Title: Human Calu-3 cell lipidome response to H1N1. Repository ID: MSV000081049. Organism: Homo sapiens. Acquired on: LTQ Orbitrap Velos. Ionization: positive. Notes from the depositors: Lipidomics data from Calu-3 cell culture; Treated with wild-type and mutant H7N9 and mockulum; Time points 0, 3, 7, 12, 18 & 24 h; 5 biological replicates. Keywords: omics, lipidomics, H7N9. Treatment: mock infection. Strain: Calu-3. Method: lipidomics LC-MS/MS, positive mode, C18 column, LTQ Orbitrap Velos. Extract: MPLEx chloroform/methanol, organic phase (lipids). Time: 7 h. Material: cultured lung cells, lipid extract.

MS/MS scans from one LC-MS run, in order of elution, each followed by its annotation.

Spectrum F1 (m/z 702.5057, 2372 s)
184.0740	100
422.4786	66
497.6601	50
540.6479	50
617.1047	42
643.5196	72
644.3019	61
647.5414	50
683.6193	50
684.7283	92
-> Lipid: PC 30:2 (C38H72NO8P, [M+H]+).
Assigned peaks: 184.0740 C5H15NO4P+

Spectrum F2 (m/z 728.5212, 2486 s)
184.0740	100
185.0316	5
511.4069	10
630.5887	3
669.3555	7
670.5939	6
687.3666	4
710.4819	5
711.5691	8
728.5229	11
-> PC 32:3, C40H74NO8P, [M+H]+; phosphatidylcholine by its class-specific fragments.
Assigned peaks: 184.0740 C5H15NO4P+ | 728.5229 C40H75NO8P+ (precursor)

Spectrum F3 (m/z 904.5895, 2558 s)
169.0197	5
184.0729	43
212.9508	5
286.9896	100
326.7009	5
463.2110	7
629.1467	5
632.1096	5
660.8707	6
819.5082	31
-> Unknown.

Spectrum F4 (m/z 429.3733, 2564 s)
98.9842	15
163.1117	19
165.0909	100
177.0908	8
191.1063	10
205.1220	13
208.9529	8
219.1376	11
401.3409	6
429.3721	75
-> The ion is C29H49O2+. Estimated probability 0.99.
Assigned peaks: 163.1117 C11H15O+ | 165.0909 C10H13O2+ | 177.0908 C11H13O2+ | 191.1063 C12H15O2+ | 205.1220 C13H17O2+ | 219.1376 C14H19O2+ | 401.3409 C27H45O2+ loss of C2H4 | 429.3721 C29H49O2+ (precursor)

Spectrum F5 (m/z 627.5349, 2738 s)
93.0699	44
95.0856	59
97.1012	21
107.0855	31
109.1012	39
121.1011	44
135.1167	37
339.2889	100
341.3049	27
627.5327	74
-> Likely formula C41H72O5 ([M+H-H2O]+, ion C41H71O4+). Class: Glycerolipids. Estimated probability 0.94.
Assigned peaks: 93.0699 C7H9+ | 95.0856 C7H11+ | 97.1012 C7H13+ | 107.0855 C8H11+ | 109.1012 C8H13+ | 121.1011 C9H13+ | 135.1167 C10H15+ | 339.2889 C21H39O3+ | 341.3049 C21H41O3+ | 627.5327 C41H71O4+ (precursor)

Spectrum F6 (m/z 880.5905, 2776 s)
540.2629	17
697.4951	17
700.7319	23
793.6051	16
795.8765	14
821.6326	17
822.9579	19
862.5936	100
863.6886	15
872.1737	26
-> Unassigned.

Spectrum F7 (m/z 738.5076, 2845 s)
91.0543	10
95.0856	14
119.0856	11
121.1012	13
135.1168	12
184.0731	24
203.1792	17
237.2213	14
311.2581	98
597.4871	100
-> The ion is C41H73NO8P+. Class: Glycerophospholipids. Estimated probability 1.00.
Assigned peaks: 91.0543 C7H7+ | 95.0856 C7H11+ | 119.0856 C9H11+ | 121.1012 C9H13+ | 135.1168 C10H15+ | 184.0731 C5H15NO4P+ | 203.1792 C15H23+ | 237.2213 C16H29O+ | 311.2581 C19H35O3+ | 597.4871 C39H65O4+

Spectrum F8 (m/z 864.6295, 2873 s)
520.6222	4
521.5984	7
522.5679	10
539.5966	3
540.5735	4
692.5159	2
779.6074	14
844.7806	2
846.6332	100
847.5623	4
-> Unknown.

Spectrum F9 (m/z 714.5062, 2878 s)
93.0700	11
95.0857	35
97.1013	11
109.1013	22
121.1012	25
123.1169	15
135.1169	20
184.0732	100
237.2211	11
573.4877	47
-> The ion is C39H73NO8P+. Estimated probability 0.98.
Assigned peaks: 93.0700 C7H9+ | 95.0857 C7H11+ | 97.1013 C7H13+ | 109.1013 C8H13+ | 121.1012 C9H13+ | 123.1169 C9H15+ | 135.1169 C10H15+ | 184.0732 C5H15NO4P+ | 237.2211 C16H29O+ | 573.4877 C37H65O4+

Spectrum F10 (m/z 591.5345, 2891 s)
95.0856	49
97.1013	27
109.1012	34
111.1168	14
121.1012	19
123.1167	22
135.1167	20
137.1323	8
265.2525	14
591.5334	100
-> Likely formula C38H72O5 ([M+H-H2O]+, ion C38H71O4+). Estimated probability 0.95.
Assigned peaks: 95.0856 C7H11+ | 97.1013 C7H13+ | 109.1012 C8H13+ | 111.1168 C8H15+ | 121.1012 C9H13+ | 123.1167 C9H15+ | 135.1167 C10H15+ | 137.1323 C10H17+ | 265.2525 C18H33O+ | 591.5334 C38H71O4+ (precursor)

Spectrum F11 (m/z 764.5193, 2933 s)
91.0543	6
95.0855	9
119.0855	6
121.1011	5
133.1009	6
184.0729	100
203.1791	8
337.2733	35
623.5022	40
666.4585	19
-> The ion is C43H75NO8P+. Estimated probability 1.00.
Assigned peaks: 91.0543 C7H7+ | 95.0855 C7H11+ | 119.0855 C9H11+ | 121.1011 C9H13+ | 133.1009 C10H13+ | 184.0729 C5H15NO4P+ | 203.1791 C15H23+ | 337.2733 C21H37O3+ | 623.5022 C41H67O4+ | 666.4585 C38H67O7P+•

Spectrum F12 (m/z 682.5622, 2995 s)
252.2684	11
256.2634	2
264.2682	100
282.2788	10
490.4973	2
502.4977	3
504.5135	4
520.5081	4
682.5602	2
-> Likely formula C40H77NO8 ([M+H-H2O]+, ion C40H76NO7+). Class: Sphingolipids. Estimated probability 0.99.
Assigned peaks: 252.2684 C17H34N+ | 264.2682 C18H34N+ | 282.2788 C18H36NO+ | 504.5135 C34H66NO+ | 520.5081 C34H66NO2+ | 682.5602 C40H76NO7+ (precursor)

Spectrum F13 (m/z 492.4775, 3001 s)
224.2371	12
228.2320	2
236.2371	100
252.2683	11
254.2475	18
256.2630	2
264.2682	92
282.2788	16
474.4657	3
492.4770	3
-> Fragments are those of a ceramide. Mass fits Cer 32:1;O2, C32H63NO3, as [M+H-H2O]+.
Assigned peaks: 224.2371 C15H30N+ | 236.2371 C16H30N+ | 252.2683 C17H34N+ | 254.2475 C16H32NO+ | 264.2682 C18H34N+ | 282.2788 C18H36NO+ | 492.4770 C32H62NO2+ (precursor)

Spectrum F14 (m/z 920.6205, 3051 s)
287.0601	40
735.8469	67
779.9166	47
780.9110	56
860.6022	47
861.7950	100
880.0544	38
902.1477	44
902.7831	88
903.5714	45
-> No confident match or formula.

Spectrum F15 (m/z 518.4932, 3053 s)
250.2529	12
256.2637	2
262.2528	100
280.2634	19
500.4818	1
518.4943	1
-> The ion is C34H64NO2+. Estimated probability 1.00.
Assigned peaks: 250.2529 C17H32N+ | 262.2528 C18H32N+ | 280.2634 C18H34NO+ | 518.4943 C34H64NO2+ (precursor)

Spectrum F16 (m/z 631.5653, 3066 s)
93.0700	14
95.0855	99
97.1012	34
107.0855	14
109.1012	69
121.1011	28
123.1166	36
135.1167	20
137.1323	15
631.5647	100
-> Best ion formula, uncertain: C41H75O4+.
Assigned peaks: 93.0700 C7H9+ | 95.0855 C7H11+ | 97.1012 C7H13+ | 107.0855 C8H11+ | 109.1012 C8H13+ | 121.1011 C9H13+ | 123.1166 C9H15+ | 135.1167 C10H15+ | 137.1323 C10H17+ | 631.5647 C41H75O4+ (precursor)

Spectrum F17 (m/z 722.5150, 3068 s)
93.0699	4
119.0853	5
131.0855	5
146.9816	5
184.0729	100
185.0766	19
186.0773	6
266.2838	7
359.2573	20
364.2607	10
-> The ion is C41H73NO7P+. Estimated probability 1.00.
Assigned peaks: 93.0699 C7H9+ | 119.0853 C9H11+ | 131.0855 C10H11+ | 184.0729 C5H15NO4P+ | 266.2838 C18H36N+ | 359.2573 C23H35O3+ | 364.2607 C18H39NO4P+

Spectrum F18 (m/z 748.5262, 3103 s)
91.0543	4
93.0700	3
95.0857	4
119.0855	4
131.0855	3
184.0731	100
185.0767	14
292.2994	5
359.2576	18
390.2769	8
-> The ion is C43H75NO7P+. Estimated probability 0.96.
Assigned peaks: 91.0543 C7H7+ | 184.0731 C5H15NO4P+ | 292.2994 C20H38N+ | 359.2576 C23H35O3+

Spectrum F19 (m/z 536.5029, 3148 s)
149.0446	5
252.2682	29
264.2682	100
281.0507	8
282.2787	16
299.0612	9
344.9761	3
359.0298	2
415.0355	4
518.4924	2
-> Cer 18:1;O2/16:1, C34H65NO3, [M+H]+; ceramide by its class-specific fragments.
Assigned peaks: 252.2682 C17H34N+ | 264.2682 C18H34N+ | 282.2787 C18H36NO+

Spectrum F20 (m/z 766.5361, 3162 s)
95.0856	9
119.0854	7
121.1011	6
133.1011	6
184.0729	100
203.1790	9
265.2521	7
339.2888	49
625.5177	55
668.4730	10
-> The ion is C43H77NO8P+. Class: Glycerophospholipids. Estimated probability 1.00.
Assigned peaks: 95.0856 C7H11+ | 119.0854 C9H11+ | 121.1011 C9H13+ | 133.1011 C10H13+ | 184.0729 C5H15NO4P+ | 203.1790 C15H23+ | 265.2521 C18H33O+ | 339.2888 C21H39O3+ | 625.5177 C41H69O4+

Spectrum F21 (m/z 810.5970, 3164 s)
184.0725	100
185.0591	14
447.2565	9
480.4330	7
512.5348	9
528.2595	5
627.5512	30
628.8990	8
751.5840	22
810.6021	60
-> phosphatidylcholine; PC 38:4; C46H84NO8P; [M+H]+.
Assigned peaks: 184.0725 C5H15NO4P+ | 185.0591 C12H9O2+ | 627.5512 C45H71O+ | 751.5840 C44H82NO6P+• | 810.6021 C46H85NO8P+ (precursor)

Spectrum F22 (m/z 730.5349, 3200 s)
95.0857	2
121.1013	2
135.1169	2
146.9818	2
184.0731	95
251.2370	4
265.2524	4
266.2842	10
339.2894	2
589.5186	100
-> The ion is C40H77NO8P+. Class: Glycerophospholipids. Estimated probability 0.99.
Assigned peaks: 184.0731 C5H15NO4P+ | 266.2842 C18H36N+ | 589.5186 C38H69O4+

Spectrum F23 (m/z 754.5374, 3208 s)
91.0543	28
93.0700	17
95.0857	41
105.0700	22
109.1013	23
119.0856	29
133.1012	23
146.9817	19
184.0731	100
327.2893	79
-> The ion is C42H77NO8P+. Class: Glycerophospholipids. Estimated probability 1.00.
Assigned peaks: 91.0543 C7H7+ | 93.0700 C7H9+ | 95.0857 C7H11+ | 105.0700 C8H9+ | 109.1013 C8H13+ | 119.0856 C9H11+ | 133.1012 C10H13+ | 184.0731 C5H15NO4P+ | 327.2893 C20H39O3+

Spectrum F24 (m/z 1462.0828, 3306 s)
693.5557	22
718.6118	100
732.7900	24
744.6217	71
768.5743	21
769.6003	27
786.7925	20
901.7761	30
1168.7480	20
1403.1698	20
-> No confident match or formula.

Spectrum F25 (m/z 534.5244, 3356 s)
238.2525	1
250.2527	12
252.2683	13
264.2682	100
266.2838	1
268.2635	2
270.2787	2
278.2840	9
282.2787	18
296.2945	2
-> ceramide; Cer 18:1;O2/17:0; C35H69NO3; [M+H-H2O]+.
Assigned peaks: 250.2527 C17H32N+ | 252.2683 C17H34N+ | 264.2682 C18H34N+ | 278.2840 C19H36N+ | 282.2787 C18H36NO+

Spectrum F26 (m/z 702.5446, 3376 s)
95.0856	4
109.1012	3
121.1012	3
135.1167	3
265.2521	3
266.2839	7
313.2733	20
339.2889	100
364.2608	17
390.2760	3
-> The ion is C39H77NO7P+. Class: Glycerophospholipids. Estimated probability 0.99.
Assigned peaks: 266.2839 C18H36N+ | 313.2733 C19H37O3+ | 339.2889 C21H39O3+ | 364.2608 C18H39NO4P+

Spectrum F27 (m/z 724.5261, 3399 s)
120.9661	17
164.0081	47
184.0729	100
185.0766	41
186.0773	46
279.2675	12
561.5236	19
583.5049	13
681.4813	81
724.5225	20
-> The ion is C39H76NNaO7P+. Estimated probability 0.96.
Assigned peaks: 164.0081 C2H8NNaO4P+ | 279.2675 C19H35O+ | 583.5049 C37H68NaO3+ | 681.4813 C37H71NaO7P+ loss of C2H5N | 724.5225 C39H76NNaO7P+ (precursor)

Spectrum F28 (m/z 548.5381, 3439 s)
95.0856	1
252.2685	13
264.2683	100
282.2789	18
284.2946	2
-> Head-group and chain ions give ceramide: Cer 18:1;O2/18:0, C36H71NO3, [M+H-H2O]+.
Assigned peaks: 252.2685 C17H34N+ | 264.2683 C18H34N+ | 282.2789 C18H36NO+

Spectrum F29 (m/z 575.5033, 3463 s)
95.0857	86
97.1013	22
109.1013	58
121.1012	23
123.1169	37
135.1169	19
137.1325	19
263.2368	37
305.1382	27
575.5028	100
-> Likely formula C37H68O5 ([M+H-H2O]+, ion C37H67O4+). Estimated probability 0.94.
Assigned peaks: 95.0857 C7H11+ | 97.1013 C7H13+ | 109.1013 C8H13+ | 121.1012 C9H13+ | 123.1169 C9H15+ | 135.1169 C10H15+ | 137.1325 C10H17+ | 263.2368 C18H31O+ | 575.5028 C37H67O4+ (precursor)

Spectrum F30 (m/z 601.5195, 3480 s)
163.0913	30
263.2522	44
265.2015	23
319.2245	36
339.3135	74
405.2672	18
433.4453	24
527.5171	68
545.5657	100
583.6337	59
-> No annotation.
